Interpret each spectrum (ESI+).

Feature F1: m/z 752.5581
ABUNDANT, > 50 %: 184.0735 | LESS ABUNDANT, 15–50 %: 168.0782 [C5H15NO3P+], 361.2731 [C23H37O3+], 392.2917 [C20H43NO4P+], 752.5576 [precursor] | LOW ABUNDANCE, ≤ 15 %: 79.0541, 81.0695, 83.0855, 86.0961 [C5H12N+], 91.0542 [C7H7+], 93.0695 [C7H9+], 95.0854 [C7H11+], 97.0644, 105.0699 [C8H9+], 107.0853 [C8H11+], 117.0696, 119.0858 [C9H11+], 121.1009, 124.9994, 129.0549, 131.0855, 133.1006 [C10H13+], 135.1173, 147.1163, 157.1016, 185.0765, 203.1794, 294.3164 [C20H40N+], 307.3001, 330.2802, 359.2577, 362.2761, 393.2959, 484.2816, 611.5392 [C41H71O3+], 612.5413
Assignment: The ion is C43H79NO7P+. Likely class: Glycerophospholipids. Retention time: 15.8 min.

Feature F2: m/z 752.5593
ABUNDANT, > 50 %: 184.0736 | LESS ABUNDANT, 15–50 %: 168.0787 [C5H15NO3P+], 361.2744 [C23H37O3+], 392.2938, 752.5585 [precursor] | LOW ABUNDANCE, ≤ 15 %: 79.0546 [C6H7+], 91.0548 [C7H7+], 93.0703 [C7H9+], 95.0858 [C7H11+], 97.0639 [C6H9O+], 119.0846 [C9H11+], 121.1014 [C9H13+], 294.3165 [C20H40N+], 362.2781
Assignment: The ion is C43H79NO7P+. Likely class: Glycerophospholipids. Retention time: 15.1 min.

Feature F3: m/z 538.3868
ABUNDANT, > 50 %: 104.1068 [C5H14NO+], 184.0734 | LESS ABUNDANT, 15–50 %: 116.0706 [C5H10NO2+], 124.9995 [C2H6O4P+], 538.3840 [precursor] | LOW ABUNDANCE, ≤ 15 %: 86.0961 [C5H12N+], 166.0622, 185.0771, 536.4046
Assignment: Level 3: LPC 19:0 | C27H56NO7P | [M+H]+. Branching and the place of the chain on the backbone are not determined. Retention time: 14.9 min.

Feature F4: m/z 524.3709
ABUNDANT, > 50 %: 104.1070 [C5H14NO+], 184.0734, 524.3707 [precursor] | LESS ABUNDANT, 15–50 %: 86.0964 [C5H12N+], 124.9998 [C2H6O4P+] | LOW ABUNDANCE, ≤ 15 %: 71.0727, 87.0997, 98.9840, 105.1103, 166.0627 [C5H13NO3P+], 184.1758, 185.0768, 258.1106, 341.3055 [C21H41O3+], 506.3605
Assignment: [M+H]+ of LPC 18:0, C26H54NO7P (rule-based lipid annotation). Retention time: 14.2 min.

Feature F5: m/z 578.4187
ABUNDANT, > 50 %: 184.0732, 578.4163 [precursor] | LESS ABUNDANT, 15–50 %: 104.1068 [C5H14NO+] | LOW ABUNDANCE, ≤ 15 %: 86.0965 [C5H12N+], 105.1102, 124.9995 [C2H6O4P+], 166.0641, 185.0773, 258.1087
Assignment: LPC 22:1, C30H60NO7P, [M+H]+; lysophosphatidylcholine by its class-specific fragments. Retention time: 15.8 min.

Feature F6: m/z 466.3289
ABUNDANT, > 50 %: 294.3156 [C20H40N+], 466.3287 [precursor] | LESS ABUNDANT, 15–50 %: 295.3189, 312.3262 [C20H42NO+] | LOW ABUNDANCE, ≤ 15 %: 69.0698, 81.0697, 83.0854, 84.0807 [C5H10N+], 95.0856, 97.1012, 98.0968, 98.9842 [H4O4P+], 142.0264, 155.0106 [C3H8O5P+], 198.0527, 296.3221, 313.3296, 392.2926, 423.2869, 448.3186 [C23H47NO5P+ (H2O lost)], 449.3210
Assignment: The ion is C23H49NO6P+. Likely class: Glycerophospholipids. Retention time: 14.5 min.

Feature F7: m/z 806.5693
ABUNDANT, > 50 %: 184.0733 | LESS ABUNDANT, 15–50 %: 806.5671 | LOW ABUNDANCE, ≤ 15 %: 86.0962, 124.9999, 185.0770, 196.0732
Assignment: Lipid: PC 38:6 (C46H80NO8P, [M+H]+). Retention time: 14.9 min.

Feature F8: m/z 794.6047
ABUNDANT, > 50 %: 184.0731 | LOW ABUNDANCE, ≤ 15 %: 86.0963 [C5H12N+], 104.1064, 125.0005, 185.0762, 792.5881, 794.6024 [precursor]
Assignment: Level 3: PC O-38:5 | C46H84NO7P | [M+H]+. Retention time: 13.8 min.

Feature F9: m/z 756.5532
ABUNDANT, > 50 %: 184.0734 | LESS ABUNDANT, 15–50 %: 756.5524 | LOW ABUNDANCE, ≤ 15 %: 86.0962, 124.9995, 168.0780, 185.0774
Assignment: PC 34:3, C42H78NO8P, [M+H]+; phosphatidylcholine by its class-specific fragments. Only the total of carbons and double bonds is known. Retention time: 15.0 min.

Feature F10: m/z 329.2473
ABUNDANT, > 50 %: 329.2469 [precursor] | LESS ABUNDANT, 15–50 %: 93.0697 [C7H9+], 105.0696 [C8H9+], 131.0851 [C10H11+], 327.2281 | LOW ABUNDANCE, ≤ 15 %: 79.0541 [C6H7+], 81.0693 [C6H9+], 91.0540 [C7H7+], 95.0853 [C7H11+], 107.0851 [C8H11+], 109.1008 [C8H13+], 117.0696 [C9H9+], 119.0851 [C9H11+], 121.1016 [C9H13+], 129.0695 [C10H9+], 133.1009 [C10H13+], 135.1170 [C10H15+], 143.0847 [C11H11+], 145.1009 [C11H13+], 147.1170 [C11H15+], 149.0959 [C10H13O+], 149.1323 [C11H17+], 153.0902 [C9H13O2+], 157.1008 [C12H13+], 159.1172 [C12H15+], 161.1319 [C12H17+], 163.1485 [C12H19+], 171.1163 [C13H15+], 173.1330 [C13H17+], 175.1478 [C13H19+], 187.1476 [C14H19+], 205.1213 [C13H17O2+], 207.1389 [C13H19O2+], 215.1784 [C16H23+], 247.1686 [C16H23O2+ (C6H10 lost)], 311.2360 [C22H31O+ (H2O lost)]
Assignment: The ion is C22H33O2+. Likely class: Fatty Acyls. Retention time: 15.7 min.

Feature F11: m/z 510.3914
ABUNDANT, > 50 %: 104.1070 [C5H14NO+], 510.3914 [precursor] | LESS ABUNDANT, 15–50 %: 86.0963 [C5H12N+], 124.9997 [C2H6O4P+], 184.0733 | LOW ABUNDANCE, ≤ 15 %: 71.0727, 87.0996, 98.9841 [H4O4P+], 105.1102, 166.0627 [C5H13NO3P+], 185.0766
Assignment: LPC O-18:0, C26H56NO6P, [M+H]+ (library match). Retention time: 14.6 min.

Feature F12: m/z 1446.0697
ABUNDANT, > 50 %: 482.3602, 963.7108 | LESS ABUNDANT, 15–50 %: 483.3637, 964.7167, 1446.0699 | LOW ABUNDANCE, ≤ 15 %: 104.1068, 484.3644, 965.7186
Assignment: No confident match or formula. Retention time: 13.2 min.

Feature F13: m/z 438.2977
ABUNDANT, > 50 %: 266.2846 [C18H36N+], 438.2979 [precursor] | LESS ABUNDANT, 15–50 %: 267.2880, 284.2956 [C18H38NO+] | LOW ABUNDANCE, ≤ 15 %: 69.0697, 70.0654, 81.0695 [C6H9+], 83.0859 [C6H11+], 84.0809 [C5H10N+], 95.0860 [C7H11+], 97.1009 [C7H13+], 98.0963 [C6H12N+], 98.9843 [H4O4P+], 109.1024, 124.0168, 125.0009, 142.0265 [C2H9NO4P+], 155.0106 [C3H8O5P+], 198.0529 [C5H13NO5P+], 268.2904, 285.2985, 364.2625 [C18H39NO4P+ (C3H6O2 lost)], 395.2558, 420.2880 [C21H43NO5P+ (H2O lost)], 421.2926
Assignment: LPE O-16:1, C21H44NO6P, [M+H]+ (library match). Double-bond position and branching are not determined. Retention time: 13.2 min.

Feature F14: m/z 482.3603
ABUNDANT, > 50 %: 104.1070 [C5H14NO+], 482.3599 [precursor] | LESS ABUNDANT, 15–50 %: 86.0964 [C5H12N+], 124.9998 [C2H6O4P+], 184.0734 | LOW ABUNDANCE, ≤ 15 %: 71.0728, 87.0997, 98.9842 [H4O4P+], 105.1103, 166.0629 [C5H13NO3P+], 185.0766
Assignment: LPC O-16:0, C24H52NO6P, [M+H]+ (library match). Branching and the place of the chain on the backbone are not determined. Retention time: 13.3 min.

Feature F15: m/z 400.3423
ABUNDANT, > 50 %: 85.0283 [C4H5O2+], 400.3419 [precursor] | LOW ABUNDANCE, ≤ 15 %: 85.1006, 86.0315, 95.0857, 144.1022 [C7H14NO2+], 341.2684
Assignment: [M+H]+ of CAR 16:0, C23H45NO4 (rule-based lipid annotation). Retention time: 14.4 min.

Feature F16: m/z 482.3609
ABUNDANT, > 50 %: 104.1070 [C5H14NO+], 482.3600 [precursor] | LESS ABUNDANT, 15–50 %: 86.0964 [C5H12N+], 124.9998 [C2H6O4P+], 184.0735, 339.2895 | LOW ABUNDANCE, ≤ 15 %: 71.0728, 71.0855, 83.0854, 85.1012, 95.0854, 98.9841 [H4O4P+], 105.1100, 166.0628 [C5H13NO3P+], 185.0762, 308.2951, 309.2982, 340.2923, 341.3045, 342.3081, 419.2568, 462.2975, 480.3085
Assignment: C24H52NO6P, [M+H]+: LPC O-16:0 or an isomer (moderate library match). Branching and the place of the chain on the backbone are not determined. Retention time: 13.7 min.

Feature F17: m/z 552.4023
ABUNDANT, > 50 %: 184.0731 | LESS ABUNDANT, 15–50 %: 104.1070 [C5H14NO+], 552.4006 [precursor] | LOW ABUNDANCE, ≤ 15 %: 86.0962 [C5H12N+], 93.0696, 95.0491, 105.0695, 107.0856, 119.0854, 121.0646, 121.1008, 124.9997 [C2H6O4P+], 129.0693, 133.1008, 143.0852, 145.1013, 157.1012, 166.0628, 169.1014, 171.1177, 173.1322, 181.1010, 183.1161, 185.0763, 193.1019, 195.1161, 196.1240, 197.1322, 207.1165, 209.1308, 211.1479 [C16H19+], 223.1490, 225.1638, 235.1486, 237.1635, 369.3363
Assignment: Fragments are those of a lysophosphatidylcholine. Mass fits LPC 20:0, C28H58NO7P, as [M+H]+. Retention time: 15.5 min.

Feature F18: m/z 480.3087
ABUNDANT, > 50 %: 339.2891 [C21H39O3+] | LESS ABUNDANT, 15–50 %: 104.1070 [C5H14NO+], 308.2951 [C20H38NO+], 340.2928, 341.3044 [C21H41O3+], 480.3078 [precursor] | LOW ABUNDANCE, ≤ 15 %: 69.0695, 71.0850, 73.0283, 81.0695, 83.0857 [C6H11+], 85.1010, 86.0969 [C5H12N+], 95.0854, 97.1012, 98.0606, 98.9837, 107.0863, 109.1006, 121.1014, 124.0162, 124.9995 [C2H6O4P+], 129.0545, 135.1171, 166.0631, 184.0737, 198.0524, 265.2534, 283.2631, 309.2987, 310.3092, 342.3077, 419.2560 [C21H40O6P+ (C2H7NO lost)], 420.2579, 462.2980 [C23H45NO6P+ (H2O lost)], 463.3014
Assignment: The ion is C23H47NO7P+. Retention time: 13.8 min.

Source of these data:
Sample origin: Orbicella faveolata
Acquired on: impact II
Study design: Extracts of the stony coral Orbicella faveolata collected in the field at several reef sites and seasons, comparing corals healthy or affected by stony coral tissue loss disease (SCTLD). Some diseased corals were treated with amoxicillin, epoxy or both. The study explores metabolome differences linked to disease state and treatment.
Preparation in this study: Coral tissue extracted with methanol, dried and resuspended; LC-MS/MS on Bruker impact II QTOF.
Run details: setting: ECA; time: Winter; health: healthy (SCTLD absent); material: coral tissue extract
Data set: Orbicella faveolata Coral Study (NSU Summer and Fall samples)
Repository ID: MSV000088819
